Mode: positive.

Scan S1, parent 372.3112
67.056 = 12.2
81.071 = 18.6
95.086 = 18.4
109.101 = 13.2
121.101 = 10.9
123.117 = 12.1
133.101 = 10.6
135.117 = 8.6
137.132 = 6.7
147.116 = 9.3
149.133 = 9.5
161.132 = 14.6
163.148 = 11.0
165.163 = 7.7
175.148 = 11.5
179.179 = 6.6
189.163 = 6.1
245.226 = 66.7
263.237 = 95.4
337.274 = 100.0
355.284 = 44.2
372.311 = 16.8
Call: C21H38O4, [M+NH4]+: MG 18:2 or an isomer (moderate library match). Class: monoacylglycerol. Eluted at 134 s.
Fragment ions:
  372.311 C21H42NO4+ precursor
  337.274 C21H37O3+ loss of H2O + NH3
  263.237 C18H31O+
  245.226 C18H29+
  189.163 C14H21+
  179.179 C13H23+
  175.148 C13H19+
  165.163 C12H21+
  163.148 C12H19+
  161.132 C12H17+
  149.133 C11H17+
  147.116 C11H15+
  137.132 C10H17+
  135.117 C10H15+
  133.101 C10H13+
  123.117 C9H15+
  121.101 C9H13+
  109.101 C8H13+
  95.086 C7H11+

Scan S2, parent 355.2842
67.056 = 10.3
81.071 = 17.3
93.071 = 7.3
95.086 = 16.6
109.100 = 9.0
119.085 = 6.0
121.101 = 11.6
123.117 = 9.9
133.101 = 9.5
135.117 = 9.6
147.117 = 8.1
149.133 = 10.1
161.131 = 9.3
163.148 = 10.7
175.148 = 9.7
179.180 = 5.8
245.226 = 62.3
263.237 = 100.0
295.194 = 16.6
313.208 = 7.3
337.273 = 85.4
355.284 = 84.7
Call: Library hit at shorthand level: MG 18:2 | C21H38O4 | [M+H]+. (monoacylglycerol) Co-elutes with S1, which gives this ion as a fragment: possibly formed in the source. Eluted at 132 s.
Fragment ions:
  355.284 C21H39O4+ precursor
  337.273 C21H37O3+ loss of H2O
  263.237 C18H31O+ loss of C3H8O3
  245.226 C18H29+
  179.180 C13H23+
  175.148 C13H19+
  163.148 C12H19+
  149.133 C11H17+
  147.117 C11H15+
  135.117 C10H15+
  133.101 C10H13+
  123.117 C9H15+
  121.101 C9H13+
  119.085 C9H11+
  109.100 C8H13+
  95.086 C7H11+
  81.071 C6H9+

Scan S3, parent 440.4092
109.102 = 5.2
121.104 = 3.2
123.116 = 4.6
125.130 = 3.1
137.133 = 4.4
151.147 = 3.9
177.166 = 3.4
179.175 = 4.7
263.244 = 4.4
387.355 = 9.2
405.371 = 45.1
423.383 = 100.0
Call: Ion C27H54NO3+, likely [M+NH4]+ of C27H50O3; structure open. Confidence 0.93. Eluted at 186 s.
Possible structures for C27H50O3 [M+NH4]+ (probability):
  3-docosylidene-5-(hydroxymethyl)oxolan-2-one, CCCCCCCCCCCCCCCCCCCCCC=C1CC(CO)OC1=O: 5%
  CCCCCCCCC=CCCCCCCCCCCCCC1C(=O)OC(C)C1O (in silico): 4%
  24-(oxetan-3-ylidene)tetracosanoic acid, O=C(O)CCCCCCCCCCCCCCCCCCCCCCC=C1COC1: 3%
  O=C1CCCCCCCCCCCCCCCCCCCCCC(=O)OCCCC1 (in silico): 3%
  not listed: 85%
Fragment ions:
  423.383 C27H51O3+ loss of NH3
  405.371 C27H49O2+ loss of H2O + NH3
  137.133 C10H17+
  123.116 C9H15+
  109.102 C8H13+

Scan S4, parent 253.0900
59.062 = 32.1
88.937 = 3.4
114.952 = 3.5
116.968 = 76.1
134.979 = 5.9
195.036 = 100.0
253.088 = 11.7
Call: No annotation. Eluted at 172 s.

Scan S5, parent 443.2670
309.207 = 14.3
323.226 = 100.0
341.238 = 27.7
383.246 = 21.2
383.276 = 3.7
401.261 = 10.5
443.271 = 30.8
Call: No confident match or formula. Eluted at 199 s.

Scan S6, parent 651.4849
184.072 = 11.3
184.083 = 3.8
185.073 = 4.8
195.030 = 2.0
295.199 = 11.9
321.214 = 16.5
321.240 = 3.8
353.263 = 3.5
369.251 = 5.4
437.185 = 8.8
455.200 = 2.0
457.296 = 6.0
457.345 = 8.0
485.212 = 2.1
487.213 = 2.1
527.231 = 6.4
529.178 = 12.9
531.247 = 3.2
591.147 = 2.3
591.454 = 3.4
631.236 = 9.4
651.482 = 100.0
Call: Unassigned. Eluted at 161 s.

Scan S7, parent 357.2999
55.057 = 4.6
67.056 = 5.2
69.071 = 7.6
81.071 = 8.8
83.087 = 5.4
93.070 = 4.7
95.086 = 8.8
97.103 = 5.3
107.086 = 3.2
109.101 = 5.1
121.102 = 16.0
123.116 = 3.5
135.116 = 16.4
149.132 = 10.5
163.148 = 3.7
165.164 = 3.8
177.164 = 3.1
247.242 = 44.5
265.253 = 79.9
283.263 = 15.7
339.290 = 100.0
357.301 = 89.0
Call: MG 18:1, C21H40O4, [M+H]+ (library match). (monoacylglycerol). Eluted at 167 s.
Fragment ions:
  357.301 C21H41O4+ precursor
  339.290 C21H39O3+ loss of H2O
  283.263 C18H35O2+ loss of C3H6O2
  265.253 C18H33O+ loss of C3H8O3
  247.242 C18H31+
  177.164 C13H21+
  165.164 C12H21+
  163.148 C12H19+
  149.132 C11H17+
  135.116 C10H15+
  123.116 C9H15+
  121.102 C9H13+
  109.101 C8H13+
  107.086 C8H11+
  95.086 C7H11+
  93.070 C7H9+
  81.071 C6H9+

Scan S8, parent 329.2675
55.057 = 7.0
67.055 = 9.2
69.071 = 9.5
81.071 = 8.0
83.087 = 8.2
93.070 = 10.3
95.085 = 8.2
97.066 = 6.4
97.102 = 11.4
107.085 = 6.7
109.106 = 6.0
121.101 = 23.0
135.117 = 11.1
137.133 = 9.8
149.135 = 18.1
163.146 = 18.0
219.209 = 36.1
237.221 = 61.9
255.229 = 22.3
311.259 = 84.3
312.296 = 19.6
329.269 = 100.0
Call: Ion C19H37O4+, likely [M+H]+ of C19H36O4; structure open. Likely class: Glycerolipids. Confidence 0.97. Eluted at 121 s.
Fragment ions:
  329.269 C19H37O4+ precursor
  311.259 C19H35O3+ loss of H2O
  237.221 C16H29O+ loss of C3H8O3
  137.133 C10H17+
  135.117 C10H15+
  121.101 C9H13+
  107.085 C8H11+
  95.085 C7H11+
  93.070 C7H9+
  81.071 C6H9+
  69.071 C5H9+

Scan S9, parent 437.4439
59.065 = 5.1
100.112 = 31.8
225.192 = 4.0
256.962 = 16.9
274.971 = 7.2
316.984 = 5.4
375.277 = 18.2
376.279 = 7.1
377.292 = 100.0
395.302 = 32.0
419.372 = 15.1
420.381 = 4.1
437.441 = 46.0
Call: Unknown. Eluted at 275 s.

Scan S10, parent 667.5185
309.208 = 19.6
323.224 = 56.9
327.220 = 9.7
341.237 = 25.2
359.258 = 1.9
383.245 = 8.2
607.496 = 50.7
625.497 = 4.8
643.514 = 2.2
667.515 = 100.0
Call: No confident match or formula. Eluted at 196 s.

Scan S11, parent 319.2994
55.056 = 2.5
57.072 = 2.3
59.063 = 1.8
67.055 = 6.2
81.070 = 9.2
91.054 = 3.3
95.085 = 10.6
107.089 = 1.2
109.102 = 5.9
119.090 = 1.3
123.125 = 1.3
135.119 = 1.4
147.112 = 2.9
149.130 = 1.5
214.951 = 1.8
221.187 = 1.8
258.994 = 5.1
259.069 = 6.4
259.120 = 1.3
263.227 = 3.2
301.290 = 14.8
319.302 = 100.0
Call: Composition C22H39O+; not identified further. Confidence 0.99. Eluted at 234 s.
Possible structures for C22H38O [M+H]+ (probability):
  CC1CCC2(C)C(CCC3C2CCC2(C)C(C(C)O)CCC32)C1: 16%
  CCC1CCC2C(CCC3C2CCC2(C)C(C(C)O)CCC32)C1: 6%
  CC(C)OC1CCC2C3CCC4CCCCC4(C)C3CCC12C: 4%
  not listed: 74%
Fragment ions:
  319.302 C22H39O+ precursor
  301.290 C22H37+ loss of H2O
  109.102 C8H13+
  95.085 C7H11+
  91.054 C7H7+
  81.070 C6H9+
  67.055 C5H7+

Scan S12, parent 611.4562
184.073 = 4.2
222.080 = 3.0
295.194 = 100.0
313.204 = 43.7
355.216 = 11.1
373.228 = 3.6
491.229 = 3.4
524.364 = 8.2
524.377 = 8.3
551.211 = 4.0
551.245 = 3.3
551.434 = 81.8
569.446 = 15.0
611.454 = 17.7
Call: Unknown. Eluted at 140 s.

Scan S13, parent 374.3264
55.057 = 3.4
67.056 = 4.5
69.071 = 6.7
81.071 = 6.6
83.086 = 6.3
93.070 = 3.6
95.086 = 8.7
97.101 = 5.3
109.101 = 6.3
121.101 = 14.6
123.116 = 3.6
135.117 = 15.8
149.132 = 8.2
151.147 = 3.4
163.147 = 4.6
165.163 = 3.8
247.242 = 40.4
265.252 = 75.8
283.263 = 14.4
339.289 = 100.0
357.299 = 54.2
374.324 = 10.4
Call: Composition C21H44NO4+; not identified further. Likely class: Glycerolipids. Confidence 1.00. Eluted at 170 s.
Fragment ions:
  374.324 C21H44NO4+ precursor
  357.299 C21H41O4+ loss of NH3
  339.289 C21H39O3+ loss of H2O + NH3
  283.263 C18H35O2+ loss of C3H9NO2
  265.252 C18H33O+
  247.242 C18H31+
  163.147 C12H19+
  149.132 C11H17+
  135.117 C10H15+
  121.101 C9H13+
  109.101 C8H13+
  97.101 C7H13+
  95.086 C7H11+
  83.086 C6H11+
  81.071 C6H9+

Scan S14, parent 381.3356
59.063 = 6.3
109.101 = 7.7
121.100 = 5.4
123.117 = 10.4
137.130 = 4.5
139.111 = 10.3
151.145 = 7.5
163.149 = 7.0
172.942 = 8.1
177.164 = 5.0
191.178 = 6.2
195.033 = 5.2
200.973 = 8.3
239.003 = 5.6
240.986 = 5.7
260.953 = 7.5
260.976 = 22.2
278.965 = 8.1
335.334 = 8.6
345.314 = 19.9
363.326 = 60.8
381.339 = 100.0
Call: Composition C24H45O3+; not identified further. Confidence 0.97. Eluted at 127 s.
Fragment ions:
  381.339 C24H45O3+ precursor
  363.326 C24H43O2+ loss of H2O
  345.314 C24H41O+ loss of 2 H2O
  177.164 C13H21+
  163.149 C12H19+
  139.111 C9H15O+
  123.117 C9H15+
  109.101 C8H13+

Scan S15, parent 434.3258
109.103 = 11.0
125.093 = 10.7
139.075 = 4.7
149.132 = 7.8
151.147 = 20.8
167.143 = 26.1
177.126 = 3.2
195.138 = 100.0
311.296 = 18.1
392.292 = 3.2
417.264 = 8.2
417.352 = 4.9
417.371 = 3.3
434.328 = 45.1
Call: Composition C26H44NO4+; not identified further. Confidence 0.98. Eluted at 247 s.
Fragment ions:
  434.328 C26H44NO4+ precursor
  311.296 C20H39O2+
  195.138 C12H19O2+
  167.143 C11H19O+
  151.147 C11H19+
  149.132 C11H17+
  139.075 C8H11O2+

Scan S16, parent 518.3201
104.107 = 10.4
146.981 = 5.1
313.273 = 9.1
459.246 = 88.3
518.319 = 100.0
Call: Lipid LPC 16:0 (C24H50NO7P, [M+Na]+), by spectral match. Branching and the place of the chain on the backbone are not determined. Compound class: lysophosphatidylcholine. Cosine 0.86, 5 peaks. Eluted at 97 s.
Fragment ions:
  518.319 C24H50NNaO7P+ precursor
  459.246 C21H41NaO7P+ loss of C3H9N
  313.273 C19H37O3+
  146.981 C2H5NaO4P+
  104.107 C5H14NO+

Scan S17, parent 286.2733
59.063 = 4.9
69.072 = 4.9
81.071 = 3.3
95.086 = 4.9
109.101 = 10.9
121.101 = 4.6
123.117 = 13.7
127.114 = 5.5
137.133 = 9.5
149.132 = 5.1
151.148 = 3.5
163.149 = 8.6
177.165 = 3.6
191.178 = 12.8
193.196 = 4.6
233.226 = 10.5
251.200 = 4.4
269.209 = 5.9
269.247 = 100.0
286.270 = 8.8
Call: Composition C17H36NO2+; not identified further. Confidence 1.00. Eluted at 68 s.
Fragment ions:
  269.247 C17H33O2+ loss of NH3
  233.226 C17H29+ loss of 2 H2O + NH3
  193.196 C14H25+ loss of C3H11NO2
  149.132 C11H17+
  137.133 C10H17+
  123.117 C9H15+
  121.101 C9H13+
  109.101 C8H13+
  95.086 C7H11+

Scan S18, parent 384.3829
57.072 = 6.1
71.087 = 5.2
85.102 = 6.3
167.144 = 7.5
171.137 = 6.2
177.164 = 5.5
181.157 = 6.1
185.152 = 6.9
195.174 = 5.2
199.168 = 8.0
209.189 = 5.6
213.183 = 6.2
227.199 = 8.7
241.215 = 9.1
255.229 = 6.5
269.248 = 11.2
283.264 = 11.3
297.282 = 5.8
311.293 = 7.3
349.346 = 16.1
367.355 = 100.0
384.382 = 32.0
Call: Composition C24H50NO2+; not identified further. Likely class: Fatty Acyls. Confidence 0.99. Eluted at 299 s.
Fragment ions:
  384.382 C24H50NO2+ precursor
  367.355 C24H47O2+ loss of NH3
  349.346 C24H45O+ loss of H2O + NH3
  311.293 C20H39O2+ loss of C4H11N
  283.264 C18H35O2+
  269.248 C17H33O2+
  241.215 C15H29O2+
  227.199 C14H27O2+
  209.189 C14H25O+
  195.174 C13H23O+
  177.164 C13H21+
  167.144 C11H19O+
  85.102 C6H13+

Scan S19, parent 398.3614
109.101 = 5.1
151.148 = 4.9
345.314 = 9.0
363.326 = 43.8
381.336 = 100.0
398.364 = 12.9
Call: Ion C24H48NO3+, likely [M+NH4]+ of C24H44O3; structure open. Confidence 0.97. Eluted at 127 s.
Possible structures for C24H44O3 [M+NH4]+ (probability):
  O=C1CCCCCCCCCCCCCCCCCCC(=O)OCCCC1 (in silico): 7%
  not listed: 93%
Fragment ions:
  398.364 C24H48NO3+ precursor
  381.336 C24H45O3+ loss of NH3
  363.326 C24H43O2+ loss of H2O + NH3
  345.314 C24H41O+ loss of 2 H2O + NH3
  151.148 C11H19+
  109.101 C8H13+

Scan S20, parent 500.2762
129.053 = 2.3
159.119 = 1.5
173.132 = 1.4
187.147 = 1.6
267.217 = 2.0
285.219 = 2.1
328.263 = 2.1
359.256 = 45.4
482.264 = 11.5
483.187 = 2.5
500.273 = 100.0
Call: Lipid: LPE 20:5 (C25H42NO7P, [M+H]+). Eluted at 61 s.
Fragment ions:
  500.273 C25H43NO7P+ precursor
  482.264 C25H41NO6P+ loss of H2O
  328.263 C22H34NO+

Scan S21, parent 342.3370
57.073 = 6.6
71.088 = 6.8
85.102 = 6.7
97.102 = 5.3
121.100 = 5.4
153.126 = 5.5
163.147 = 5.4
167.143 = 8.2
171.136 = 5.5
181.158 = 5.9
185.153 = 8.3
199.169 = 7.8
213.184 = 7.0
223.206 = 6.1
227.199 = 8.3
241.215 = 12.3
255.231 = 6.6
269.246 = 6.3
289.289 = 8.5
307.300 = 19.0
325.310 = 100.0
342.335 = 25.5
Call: Composition C21H44NO2+; not identified further. Confidence 0.99. Eluted at 229 s.
Possible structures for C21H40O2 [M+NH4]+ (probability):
  10-[(1R,2S)-2-octylcyclopropyl]decanoic acid, CCCCCCCCC1CC1CCCCCCCCCC(=O)O: 10%
  not listed: 90%
Fragment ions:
  342.335 C21H44NO2+ precursor
  325.310 C21H41O2+ loss of NH3
  307.300 C21H39O+ loss of H2O + NH3
  289.289 C21H37+ loss of 2 H2O + NH3
  255.231 C16H31O2+ loss of C5H13N
  241.215 C15H29O2+
  213.184 C13H25O2+
  199.169 C12H23O2+
  185.153 C11H21O2+
  181.158 C12H21O+
  167.143 C11H19O+
  121.100 C9H13+
  97.102 C7H13+
  85.102 C6H13+

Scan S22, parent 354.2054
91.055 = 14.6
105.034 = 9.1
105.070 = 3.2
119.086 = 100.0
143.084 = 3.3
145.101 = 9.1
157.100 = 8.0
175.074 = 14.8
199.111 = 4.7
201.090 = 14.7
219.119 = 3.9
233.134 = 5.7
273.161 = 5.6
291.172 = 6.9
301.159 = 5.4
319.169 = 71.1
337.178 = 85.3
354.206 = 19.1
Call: Composition C22H28NO3+; not identified further. Confidence 0.99. Eluted at 53 s.
Fragment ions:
  354.206 C22H28NO3+ precursor
  337.178 C22H25O3+ loss of NH3
  319.169 C22H23O2+ loss of H2O + NH3
  301.159 C22H21O+ loss of 2 H2O + NH3
  233.134 C18H17+
  201.090 C13H13O2+
  199.111 C14H15O+
  175.074 C11H11O2+
  145.101 C11H13+
  119.086 C9H11+
  105.034 C7H5O+
  91.055 C7H7+

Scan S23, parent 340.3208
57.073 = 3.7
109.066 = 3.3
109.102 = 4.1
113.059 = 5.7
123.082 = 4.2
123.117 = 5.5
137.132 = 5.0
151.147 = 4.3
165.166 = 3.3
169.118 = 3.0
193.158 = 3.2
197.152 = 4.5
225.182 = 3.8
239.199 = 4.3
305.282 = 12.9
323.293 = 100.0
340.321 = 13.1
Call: Composition C21H42NO2+; not identified further. Confidence 0.99. Eluted at 208 s.
Fragment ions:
  340.321 C21H42NO2+ precursor
  323.293 C21H39O2+ loss of NH3
  305.282 C21H37O+ loss of H2O + NH3
  151.147 C11H19+
  137.132 C10H17+
  123.117 C9H15+
  113.059 C6H9O2+
  109.102 C8H13+

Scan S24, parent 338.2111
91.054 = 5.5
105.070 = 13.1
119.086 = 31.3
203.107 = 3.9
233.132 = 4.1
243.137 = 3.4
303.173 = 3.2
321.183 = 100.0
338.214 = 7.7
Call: Composition C22H28NO2+; not identified further. Confidence 1.00. Eluted at 65 s.
Fragment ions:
  338.214 C22H28NO2+ precursor
  321.183 C22H25O2+ loss of NH3
  233.132 C18H17+
  119.086 C9H11+
  105.070 C8H9+
  91.054 C7H7+

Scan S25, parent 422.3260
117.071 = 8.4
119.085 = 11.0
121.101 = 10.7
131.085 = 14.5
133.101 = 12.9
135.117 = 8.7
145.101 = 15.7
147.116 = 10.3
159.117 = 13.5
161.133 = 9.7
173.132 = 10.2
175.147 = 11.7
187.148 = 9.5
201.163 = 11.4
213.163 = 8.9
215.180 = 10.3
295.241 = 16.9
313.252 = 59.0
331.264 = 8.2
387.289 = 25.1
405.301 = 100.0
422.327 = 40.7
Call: Composition C25H44NO4+; not identified further. Likely class: Glycerolipids. Confidence 1.00. Eluted at 139 s.
Fragment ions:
  422.327 C25H44NO4+ precursor
  405.301 C25H41O4+ loss of NH3
  387.289 C25H39O3+ loss of H2O + NH3
  331.264 C22H35O2+ loss of C3H9NO2
  313.252 C22H33O+
  295.241 C22H31+
  215.180 C16H23+
  213.163 C16H21+
  201.163 C15H21+
  187.148 C14H19+
  175.147 C13H19+
  173.132 C13H17+
  161.133 C12H17+
  159.117 C12H15+
  147.116 C11H15+
  145.101 C11H13+
  135.117 C10H15+
  133.101 C10H13+
  131.085 C10H11+
  121.101 C9H13+
  119.085 C9H11+
  117.071 C9H9+

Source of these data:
Species: Mus musculus
Sample metadata: method: positive ion mode; health: diabetic; material: Plasma; genotype: db/db diabetic
Project: Metabolomics Workbench ST000667 - GNPS - Diabetic Microvascular Plasma/Tissue Comparison
